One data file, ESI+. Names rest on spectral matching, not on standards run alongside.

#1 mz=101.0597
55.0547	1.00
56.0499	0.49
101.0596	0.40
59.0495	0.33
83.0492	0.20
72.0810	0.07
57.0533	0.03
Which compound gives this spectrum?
The ion is C5H9O2+. Possibly formed in the source. Observed at 0.3 min.
Peaks:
  m/z 55.0547 C4H7+ (loss of CH2O2)
  m/z 59.0495 C3H7O+ (loss of C2H2O)
  m/z 83.0492 C5H7O+ (loss of H2O)
  m/z 101.0596 C5H9O2+ (precursor)

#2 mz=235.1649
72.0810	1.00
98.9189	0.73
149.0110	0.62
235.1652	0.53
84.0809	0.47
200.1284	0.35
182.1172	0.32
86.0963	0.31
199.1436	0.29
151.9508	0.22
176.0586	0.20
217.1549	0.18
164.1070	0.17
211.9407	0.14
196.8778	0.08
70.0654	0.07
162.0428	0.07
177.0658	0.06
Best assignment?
The ion is C10H23N2O4+. Another ion of the same compound would help confirm this. Observed at 0.2 min.
Peaks:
  m/z 70.0654 C4H8N+ (loss of C6H15NO4)
  m/z 72.0810 C4H10N+ (loss of C6H13NO4)
  m/z 84.0809 C5H10N+ (loss of C5H13NO4)
  m/z 86.0963 C5H12N+ (loss of C5H11NO4)
  m/z 164.1070 C10H14NO+ (loss of H9NO3)
  m/z 182.1172 C10H16NO2+ (loss of 2 H2O + NH3)
  m/z 199.1436 C10H19N2O2+ (loss of 2 H2O)
  m/z 200.1284 C10H18NO3+ (loss of H2O + NH3)
  m/z 217.1549 C10H21N2O3+ (loss of H2O)
  m/z 235.1652 C10H23N2O4+ (precursor)

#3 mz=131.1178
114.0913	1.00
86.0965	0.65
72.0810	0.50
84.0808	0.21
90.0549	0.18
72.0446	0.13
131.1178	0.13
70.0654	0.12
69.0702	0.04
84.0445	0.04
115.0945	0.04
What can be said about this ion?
[M+H]+, C6H14N2O, CC(=O)NCCCCN, N-acetylputrescine [level 2] Regioisomers cannot be ruled out by MS2. (Carboximidic acids and derivatives). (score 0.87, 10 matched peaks). Observed at 0.3 min.
Peaks:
  m/z 72.0446 C3H6NO+ (loss of C3H9N)
  m/z 72.0810 C4H10N+ (*CCCCN)
  m/z 84.0808 C5H10N+ (loss of CH5NO)
  m/z 86.0965 C5H12N+ (loss of CH3NO)
  m/z 114.0913 C6H12NO+ (loss of NH3)
  m/z 131.1178 C6H15N2O+ (precursor)

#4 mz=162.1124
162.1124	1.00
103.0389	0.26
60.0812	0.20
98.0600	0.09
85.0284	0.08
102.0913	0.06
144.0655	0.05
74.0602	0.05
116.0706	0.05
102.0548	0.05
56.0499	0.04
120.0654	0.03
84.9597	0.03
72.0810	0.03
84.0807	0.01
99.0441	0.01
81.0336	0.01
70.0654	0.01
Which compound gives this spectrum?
The ion is C7H16NO3+. Observed at 0.3 min.
Peaks:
  m/z 56.0499 C3H6N+ (loss of C4H10O3)
  m/z 60.0812 C3H10N+ (loss of C4H6O3)
  m/z 70.0654 C4H8N+ (loss of C3H8O3)
  m/z 72.0810 C4H10N+ (loss of C3H6O3)
  m/z 74.0602 C3H8NO+ (loss of C4H8O2)
  m/z 81.0336 C5H5O+ (loss of C2H11NO2)
  m/z 84.0807 C5H10N+ (loss of C2H6O3)
  m/z 85.0284 C4H5O2+ (loss of C3H11NO)
  m/z 98.0600 C5H8NO+ (loss of C2H8O2)
  m/z 99.0441 C5H7O2+ (loss of C2H9NO)
  m/z 102.0548 C4H8NO2+ (loss of C3H8O)
  m/z 102.0913 C5H12NO+ (loss of C2H4O2)
  m/z 103.0389 C4H7O3+ (loss of C3H9N)
  m/z 116.0706 C5H10NO2+ (loss of C2H6O)
  m/z 120.0654 C4H10NO3+ (loss of C3H6)
  m/z 162.1124 C7H16NO3+ (precursor)

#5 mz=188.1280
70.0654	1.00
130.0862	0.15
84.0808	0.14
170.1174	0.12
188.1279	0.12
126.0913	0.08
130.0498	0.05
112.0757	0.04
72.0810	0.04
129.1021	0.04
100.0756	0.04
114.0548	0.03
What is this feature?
Likely formula C9H17NO3 ([M+H]+, ion C9H18NO3+). Observed at 0.3 min.
Peaks:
  m/z 70.0654 C4H8N+ (loss of C5H10O3)
  m/z 72.0810 C4H10N+ (loss of C5H8O3)
  m/z 84.0808 C5H10N+ (loss of C4H8O3)
  m/z 112.0757 C6H10NO+ (loss of C3H8O2)
  m/z 126.0913 C7H12NO+ (loss of C2H6O2)
  m/z 130.0498 C5H8NO3+ (loss of C4H10)
  m/z 130.0862 C6H12NO2+ (loss of C3H6O)
  m/z 170.1174 C9H16NO2+ (loss of H2O)
  m/z 188.1279 C9H18NO3+ (precursor)

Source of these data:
Sample origin: Homo sapiens
Mass spectrometer: Q Exactive
Preparation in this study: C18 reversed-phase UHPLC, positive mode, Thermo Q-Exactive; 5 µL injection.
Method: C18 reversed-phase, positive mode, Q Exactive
Time: 10:00
Dataset: SEED - - part 1 Jan 2018
Tags: SEED, Human
